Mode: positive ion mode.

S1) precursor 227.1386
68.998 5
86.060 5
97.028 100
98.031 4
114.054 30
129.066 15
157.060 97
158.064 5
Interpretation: C11H19N2O3+; most likely C11H18N2O3 as [M+H]+. No structure assigned. Likely class: Azolidines. Elutes at 5.1 min.
Fragment ions: 68.998 C3HO2+; 86.060 C4H8NO+; 97.028 C5H5O2+; 114.054 C5H8NO2+; 129.066 C5H9N2O2+ loss of C6H10O; 157.060 C6H9N2O3+ loss of C5H10
Chance of each structure for C11H18N2O3 [M+H]+: pentobarbital, CCCC(C)C1(CC)C(=O)NC(=O)NC1=O (30%); 5-ethyl-5-pentan-3-yl-1,3-diazinane-2,4,6-trione, CCC(CC)C1(CC)C(=O)NC(=O)NC1=O (6%); Amobarbital, CCC1(CCC(C)C)C(=O)N=C(O)NC1=O (6%); 5-ethyl-1-pentan-2-yl-1,3-diazinane-2,4,6-trione, CCCC(C)N1C(=O)NC(=O)C(CC)C1=O (5%); not listed (53%)

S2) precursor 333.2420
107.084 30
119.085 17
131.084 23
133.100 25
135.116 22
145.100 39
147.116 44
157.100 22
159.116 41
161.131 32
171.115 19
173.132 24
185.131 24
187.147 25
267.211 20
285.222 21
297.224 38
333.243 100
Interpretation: The ion is C21H33O3+. Elutes at 5.1 min.
Fragment ions: 107.084 C8H11+; 119.085 C9H11+; 131.084 C10H11+; 133.100 C10H13+; 135.116 C10H15+; 145.100 C11H13+; 147.116 C11H15+; 157.100 C12H13+; 159.116 C12H15+; 161.131 C12H17+; 171.115 C13H15+; 173.132 C13H17+; 185.131 C14H17+; 187.147 C14H19+; 267.211 C20H27+ loss of CH6O3; 285.222 C20H29O+ loss of CH4O2; 333.243 C21H33O3+ (precursor)
Chance of each structure: Alfaxalone, CC(=O)C1CCC2C3CCC4CC(O)CCC4(C)C3C(=O)CC12C as [M+H]+ (47%); 5beta-dihydrodeoxycorticosterone, CC12CCC(=O)CC1CCC1C2CCC2(C)C(C(=O)CO)CCC12 as [M+H]+ (12%); CC12CCC(O)CC1CCC1C2CCC2(CO)C(C(=O)CO)CCC12 as [M+H-H2O]+ (6%); Tetrahydrodeoxycortisol, CC12CCC(O)CC1CCC1C2CCC2(C)C1CCC2(O)C(=O)CO as [M+H-H2O]+ (4%); not listed (31%)

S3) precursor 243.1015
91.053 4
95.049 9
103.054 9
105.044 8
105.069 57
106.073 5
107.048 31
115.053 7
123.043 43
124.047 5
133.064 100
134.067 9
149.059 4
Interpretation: Neutral formula C15H14O3 ([M+H]+); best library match Equol, SMILES Oc1ccc(C2COc3cc(O)ccc3C2)cc1. Elutes at 5.2 min.
Fragment ions: 95.049 C6H7O+ (*c1ccc(O)cc1); 103.054 C8H7+; 105.069 C8H9+; 107.048 C7H7O+ hydroxybenzyl; 123.043 C7H7O2+; 133.064 C9H9O+; 149.059 C9H9O2+ (*C1COc2cc(O)ccc2C1)

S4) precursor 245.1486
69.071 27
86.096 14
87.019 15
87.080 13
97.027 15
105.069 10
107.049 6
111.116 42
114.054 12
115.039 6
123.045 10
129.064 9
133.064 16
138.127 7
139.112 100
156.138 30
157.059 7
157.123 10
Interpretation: C11H21N2O4+; most likely C11H20N2O4 as [M+H]+. No structure assigned. Likely class: Carboxylic acids and derivatives. Elutes at 5.2 min.
Fragment ions: 69.071 C5H9+; 86.096 C5H12N+; 87.019 C2H3N2O2+; 87.080 C5H11O+; 97.027 C5H5O2+; 105.069 C8H9+; 107.049 C7H7O+; 111.116 C8H15+; 114.054 C5H8NO2+; 115.039 C5H7O3+; 123.045 C7H7O2+; 133.064 C9H9O+; 138.127 C9H16N+; 139.112 C9H15O+; 156.138 C9H18NO+ loss of C2H3NO3; 157.059 C6H9N2O3+ loss of C5H12O; 157.123 C9H17O2+ loss of C2H4N2O2
Chance of each structure for C11H20N2O4 [M+H]+: 2-(carbamoylcarbamoyl)-2-ethyl-3-methylhexanoic acid, CCCC(C)C(CC)(C(=O)O)C(=O)NC(N)=O (46%); CCC(CC)C(CC)(C(=O)O)C(=O)NC(N)=O (in silico) (3%); not listed (51%)

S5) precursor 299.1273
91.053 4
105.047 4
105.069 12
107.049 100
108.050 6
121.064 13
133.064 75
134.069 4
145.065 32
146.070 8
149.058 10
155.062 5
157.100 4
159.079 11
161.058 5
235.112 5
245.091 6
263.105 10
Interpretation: [M+H]+ of C18H18O4. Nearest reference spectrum Enterolactone, O=C1OCC(Cc2cccc(O)c2)C1Cc1cccc(O)c1; the fit is partial, so an isomer is as likely. Elutes at 5.3 min.
Fragment ions: 105.069 C8H9+; 107.049 C7H7O+; 121.064 C8H9O+; 133.064 C9H9O+; 145.065 C10H9O+; 149.058 C9H9O2+; 159.079 C11H11O+; 161.058 C10H9O2+; 235.112 C17H15O+ loss of CH2O2 + H2O; 263.105 C18H15O2+ loss of 2 H2O

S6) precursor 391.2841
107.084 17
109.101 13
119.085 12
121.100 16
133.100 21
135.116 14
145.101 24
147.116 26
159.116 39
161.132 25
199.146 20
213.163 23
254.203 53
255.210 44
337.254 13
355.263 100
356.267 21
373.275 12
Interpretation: cholic acid, CC(CCC(=O)O)C1CCC2C3C(O)CC4CC(O)CCC4(C)C3CC(O)C12C or a close isomer (C24H40O5, [M+H-H2O]+). Likely class: Steroids and steroid derivatives. Elutes at 5.5 min.
Fragment ions: 107.084 C8H11+; 109.101 C8H13+; 119.085 C9H11+; 121.100 C9H13+; 133.100 C10H13+; 135.116 C10H15+; 145.101 C11H13+; 147.116 C11H15+; 159.116 C12H15+; 161.132 C12H17+; 199.146 C15H19+; 213.163 C16H21+; 255.210 C19H27+; 337.254 C24H33O+ loss of 3 H2O; 355.263 C24H35O2+ loss of 2 H2O; 373.275 C24H37O3+ loss of H2O
Chance of each structure: 3alpha,12alpha-Dihydroxy-5beta-chol-8-en-24-oic Acid, CC(CCC(=O)O)C1CCC2C3=C(CC(O)C21C)C1(C)CCC(O)CC1CC3 as [M+H]+ (16%); cholic acid, CC(CCC(=O)O)C1CCC2C3C(O)CC4CC(O)CCC4(C)C3CC(O)C12C as [M+H-H2O]+ (10%); avicholic acid, CC(CCC(=O)O)C1C(O)CC2C3C(O)CC4CC(O)CCC4(C)C3CCC21C as [M+H-H2O]+ (3%); not listed (71%)

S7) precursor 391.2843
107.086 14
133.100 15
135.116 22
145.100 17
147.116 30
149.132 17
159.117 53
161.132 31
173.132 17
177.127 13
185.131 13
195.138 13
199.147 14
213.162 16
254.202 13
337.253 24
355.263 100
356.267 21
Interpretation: C24H39O4+; most likely C24H38O4 as [M+H]+. No structure assigned. Likely class: Steroids and steroid derivatives. Elutes at 5.5 min.
Fragment ions: 107.086 C8H11+; 133.100 C10H13+; 135.116 C10H15+; 145.100 C11H13+; 147.116 C11H15+; 149.132 C11H17+; 159.117 C12H15+; 161.132 C12H17+; 173.132 C13H17+; 177.127 C12H17O+; 185.131 C14H17+; 195.138 C12H19O2+; 199.147 C15H19+; 213.162 C16H21+; 337.253 C24H33O+ loss of 3 H2O; 355.263 C24H35O2+ loss of 2 H2O
Chance of each structure: CC(CCC(=O)O)C1CCC2C3CC(=O)C4CC(O)CCC4(C)C3CCC12C as [M+H]+ (16%); 3beta,7beta-Dihydroxychol-5-en-24-oic Acid, CC(CCC(=O)O)C1CCC2C3C(O)C=C4CC(O)CCC4(C)C3CCC12C as [M+H]+ (6%); Muricholic acid, CC(CCC(=O)O)C1CCC2C3C(O)C(O)C4CC(O)CCC4(C)C3CCC12C as [M+H-H2O]+ (4%); 12alpha-hydroxy-3-oxo-5beta-cholan-24-oate, CC(CCC(=O)O)C1CCC2C3CCC4CC(=O)CCC4(C)C3CC(O)C12C as [M+H]+ (4%); not listed (70%)

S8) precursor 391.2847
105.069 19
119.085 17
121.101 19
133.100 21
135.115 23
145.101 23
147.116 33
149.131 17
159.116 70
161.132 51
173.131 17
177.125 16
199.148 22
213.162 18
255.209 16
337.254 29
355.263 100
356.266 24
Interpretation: C24H39O4+; most likely C24H38O4 as [M+H]+. No structure assigned. Elutes at 5.5 min.
Fragment ions: 105.069 C8H9+; 119.085 C9H11+; 121.101 C9H13+; 133.100 C10H13+; 135.115 C10H15+; 145.101 C11H13+; 147.116 C11H15+; 149.131 C11H17+; 159.116 C12H15+; 161.132 C12H17+; 173.131 C13H17+; 177.125 C12H17O+; 199.148 C15H19+; 213.162 C16H21+; 255.209 C19H27+; 337.254 C24H33O+ loss of 3 H2O; 355.263 C24H35O2+ loss of 2 H2O
Chance of each structure: CC(CCC(=O)O)C1CCC2C3CC(=O)C4CC(O)CCC4(C)C3CCC12C as [M+H]+ (16%); 3beta,7beta-Dihydroxychol-5-en-24-oic Acid, CC(CCC(=O)O)C1CCC2C3C(O)C=C4CC(O)CCC4(C)C3CCC12C as [M+H]+ (6%); Muricholic acid, CC(CCC(=O)O)C1CCC2C3C(O)C(O)C4CC(O)CCC4(C)C3CCC12C as [M+H-H2O]+ (4%); 12alpha-hydroxy-3-oxo-5beta-cholan-24-oate, CC(CCC(=O)O)C1CCC2C3CCC4CC(=O)CCC4(C)C3CC(O)C12C as [M+H]+ (4%); not listed (70%)

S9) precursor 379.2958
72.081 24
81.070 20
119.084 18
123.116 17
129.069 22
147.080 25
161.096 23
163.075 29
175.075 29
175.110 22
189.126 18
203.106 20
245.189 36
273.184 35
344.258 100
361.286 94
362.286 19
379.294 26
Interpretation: C22H39N2O3+; most likely C22H38N2O3 as [M+H]+. No structure assigned. Elutes at 5.6 min.
Fragment ions: 72.081 C4H10N+; 81.070 C6H9+; 119.084 C9H11+; 123.116 C9H15+; 129.069 C10H9+; 147.080 C10H11O+; 161.096 C11H13O+; 163.075 C10H11O2+; 175.075 C11H11O2+; 175.110 C12H15O+; 189.126 C13H17O+; 203.106 C13H15O2+; 245.189 C17H25O+; 344.258 C22H34NO2+ loss of H2O + NH3; 361.286 C22H37N2O2+ loss of H2O; 379.294 C22H39N2O3+ (precursor)

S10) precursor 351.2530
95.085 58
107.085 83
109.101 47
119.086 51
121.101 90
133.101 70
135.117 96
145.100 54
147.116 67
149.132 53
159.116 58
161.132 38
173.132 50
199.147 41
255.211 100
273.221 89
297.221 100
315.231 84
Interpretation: C21H35O4+; most likely C21H34O4 as [M+H]+. No structure assigned. Elutes at 5.8 min.
Fragment ions: 95.085 C7H11+; 107.085 C8H11+; 109.101 C8H13+; 119.086 C9H11+; 121.101 C9H13+; 133.101 C10H13+; 135.117 C10H15+; 145.100 C11H13+; 147.116 C11H15+; 149.132 C11H17+; 159.116 C12H15+; 161.132 C12H17+; 173.132 C13H17+; 255.211 C19H27+ loss of C2H8O4; 273.221 C19H29O+ loss of C2H6O3; 297.221 C21H29O+ loss of 3 H2O; 315.231 C21H31O2+ loss of 2 H2O

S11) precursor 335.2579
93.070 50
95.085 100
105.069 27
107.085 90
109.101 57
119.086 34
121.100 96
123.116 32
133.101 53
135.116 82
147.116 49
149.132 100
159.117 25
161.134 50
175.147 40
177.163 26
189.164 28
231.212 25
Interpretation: The ion is C21H35O3+. Elutes at 5.9 min.
Fragment ions: 93.070 C7H9+; 95.085 C7H11+; 105.069 C8H9+; 107.085 C8H11+; 109.101 C8H13+; 119.086 C9H11+; 121.100 C9H13+; 123.116 C9H15+; 133.101 C10H13+; 135.116 C10H15+; 147.116 C11H15+; 149.132 C11H17+; 159.117 C12H15+; 175.147 C13H19+; 177.163 C13H21+; 189.164 C14H21+; 231.212 C17H27+

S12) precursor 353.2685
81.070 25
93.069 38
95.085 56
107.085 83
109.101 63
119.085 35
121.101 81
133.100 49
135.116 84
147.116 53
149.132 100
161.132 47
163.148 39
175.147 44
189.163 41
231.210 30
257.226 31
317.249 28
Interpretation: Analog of Methyl Deoxycholate (COC(=O)CCC(C)C1CCC2C3CCC4CC(O)CCC4(C)C3CC(O)C12C); mass difference -54.0470, -C4H6. So [M+H]+ of C21H36O4. The formula is firmer than the structure. Elutes at 5.9 min.
Fragment ions: 81.070 C6H9+; 93.069 C7H9+; 95.085 C7H11+; 107.085 C8H11+; 109.101 C8H13+; 119.085 C9H11+; 121.101 C9H13+; 133.100 C10H13+; 135.116 C10H15+; 147.116 C11H15+; 149.132 C11H17+; 161.132 C12H17+; 163.148 C12H19+; 175.147 C13H19+; 189.163 C14H21+

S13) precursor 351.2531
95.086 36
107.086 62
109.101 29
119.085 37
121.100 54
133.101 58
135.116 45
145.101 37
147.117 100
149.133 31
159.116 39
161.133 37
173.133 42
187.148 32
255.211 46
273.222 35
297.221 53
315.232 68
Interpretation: C21H35O4+; most likely C21H34O4 as [M+H]+. No structure assigned. Elutes at 6.1 min.
Fragment ions: 95.086 C7H11+; 107.086 C8H11+; 109.101 C8H13+; 119.085 C9H11+; 121.100 C9H13+; 133.101 C10H13+; 135.116 C10H15+; 145.101 C11H13+; 147.117 C11H15+; 149.133 C11H17+; 159.116 C12H15+; 161.133 C12H17+; 173.133 C13H17+; 187.148 C14H19+; 255.211 C19H27+ loss of C2H8O4; 273.222 C19H29O+ loss of C2H6O3; 297.221 C21H29O+ loss of 3 H2O; 315.232 C21H31O2+ loss of 2 H2O

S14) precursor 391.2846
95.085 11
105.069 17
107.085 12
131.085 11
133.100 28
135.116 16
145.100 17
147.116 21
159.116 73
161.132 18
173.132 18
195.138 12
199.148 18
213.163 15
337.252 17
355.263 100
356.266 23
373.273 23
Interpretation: C24H39O4+; most likely C24H38O4 as [M+H]+. No structure assigned. Elutes at 6.2 min.
Fragment ions: 95.085 C7H11+; 105.069 C8H9+; 107.085 C8H11+; 131.085 C10H11+; 133.100 C10H13+; 135.116 C10H15+; 145.100 C11H13+; 147.116 C11H15+; 159.116 C12H15+; 161.132 C12H17+; 173.132 C13H17+; 195.138 C12H19O2+; 199.148 C15H19+; 213.163 C16H21+; 337.252 C24H33O+ loss of 3 H2O; 355.263 C24H35O2+ loss of 2 H2O; 373.273 C24H37O3+ loss of H2O
Chance of each structure for C24H38O4 [M+H]+: CC(CCC(=O)O)C1CCC2C3CC(=O)C4CC(O)CCC4(C)C3CCC12C (9%); 3beta,7beta-Dihydroxychol-5-en-24-oic Acid, CC(CCC(=O)O)C1CCC2C3C(O)C=C4CC(O)CCC4(C)C3CCC12C (5%); not listed (86%)

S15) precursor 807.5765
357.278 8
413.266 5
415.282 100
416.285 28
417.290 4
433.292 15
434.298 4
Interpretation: The ion is C48H80NaO8+. Likely class: Steroids and steroid derivatives. Elutes at 6.7 min.

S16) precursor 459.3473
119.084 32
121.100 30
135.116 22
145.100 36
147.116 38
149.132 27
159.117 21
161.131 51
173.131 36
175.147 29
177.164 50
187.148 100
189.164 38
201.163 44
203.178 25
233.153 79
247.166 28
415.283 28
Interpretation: The ion is C29H47O4+. Elutes at 6.7 min.
Fragment ions: 119.084 C9H11+; 121.100 C9H13+; 135.116 C10H15+; 145.100 C11H13+; 147.116 C11H15+; 149.132 C11H17+; 159.117 C12H15+; 161.131 C12H17+; 173.131 C13H17+; 175.147 C13H19+; 177.164 C13H21+; 187.148 C14H19+; 189.164 C14H21+; 201.163 C15H21+; 203.178 C15H23+; 233.153 C15H21O2+; 415.283 C26H39O4+ loss of C3H8

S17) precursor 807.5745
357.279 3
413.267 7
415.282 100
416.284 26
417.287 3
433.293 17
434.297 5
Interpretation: The ion is C48H80NaO8+. Elutes at 6.8 min.

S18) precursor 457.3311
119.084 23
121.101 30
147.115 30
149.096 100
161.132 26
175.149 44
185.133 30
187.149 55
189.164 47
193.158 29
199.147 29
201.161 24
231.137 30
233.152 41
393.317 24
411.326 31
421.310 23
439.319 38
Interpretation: C29H45O4+; most likely C29H44O4 as [M+H]+. No structure assigned. Elutes at 6.8 min.
Fragment ions: 119.084 C9H11+; 121.101 C9H13+; 147.115 C11H15+; 149.096 C10H13O+; 161.132 C12H17+; 175.149 C13H19+; 185.133 C14H17+; 187.149 C14H19+; 189.164 C14H21+; 193.158 C13H21O+; 199.147 C15H19+; 201.161 C15H21+; 231.137 C15H19O2+; 233.152 C15H21O2+; 393.317 C28H41O+ loss of CH2O2 + H2O; 411.326 C28H43O2+ loss of CH2O2; 421.310 C29H41O2+ loss of 2 H2O; 439.319 C29H43O3+ loss of H2O
Chance of each structure for C29H44O4 [M+H]+: 30-Norhederagenin, C=C1CCC2(C(=O)O)CCC3(C)C(=CCC4C5(C)CCC(O)C(C)(CO)C5CCC43C)C2C1 (11%); CC(C)=CCCC1=C2C(CC3(C)C2CC(O)C2C4(C)CCC(O)C(C)C4CCC23C)OC1=O (4%); not listed (85%)

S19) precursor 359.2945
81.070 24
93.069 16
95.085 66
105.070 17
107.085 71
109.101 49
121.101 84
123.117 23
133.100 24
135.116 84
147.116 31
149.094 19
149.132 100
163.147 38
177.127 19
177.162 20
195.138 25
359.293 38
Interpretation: The ion is C24H39O2+. Likely class: Steroids and steroid derivatives. Elutes at 7.4 min.
Fragment ions: 81.070 C6H9+; 93.069 C7H9+; 95.085 C7H11+; 105.070 C8H9+; 107.085 C8H11+; 109.101 C8H13+; 121.101 C9H13+; 123.117 C9H15+; 133.100 C10H13+; 135.116 C10H15+; 147.116 C11H15+; 149.094 C10H13O+; 149.132 C11H17+; 163.147 C12H19+; 177.127 C12H17O+; 177.162 C13H21+; 195.138 C12H19O2+; 359.293 C24H39O2+ (precursor)

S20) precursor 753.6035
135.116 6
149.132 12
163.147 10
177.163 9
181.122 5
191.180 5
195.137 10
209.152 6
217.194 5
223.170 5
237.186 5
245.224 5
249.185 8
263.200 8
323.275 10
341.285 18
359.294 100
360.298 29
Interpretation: The ion is C48H81O6+. Likely class: Steroids and steroid derivatives. Elutes at 7.5 min.
Fragment ions: 135.116 C10H15+; 149.132 C11H17+; 163.147 C12H19+; 177.163 C13H21+; 181.122 C11H17O2+; 191.180 C14H23+; 195.137 C12H19O2+; 209.152 C13H21O2+; 217.194 C16H25+; 223.170 C14H23O2+; 237.186 C15H25O2+; 245.224 C18H29+; 249.185 C16H25O2+; 263.200 C17H27O2+; 323.275 C24H35+; 341.285 C24H37O+; 359.294 C24H39O2+

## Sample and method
Species: Rattus norvegicus
Mass spectrometer: impact
Method: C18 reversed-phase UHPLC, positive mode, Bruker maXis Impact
Material: cecal content
Repository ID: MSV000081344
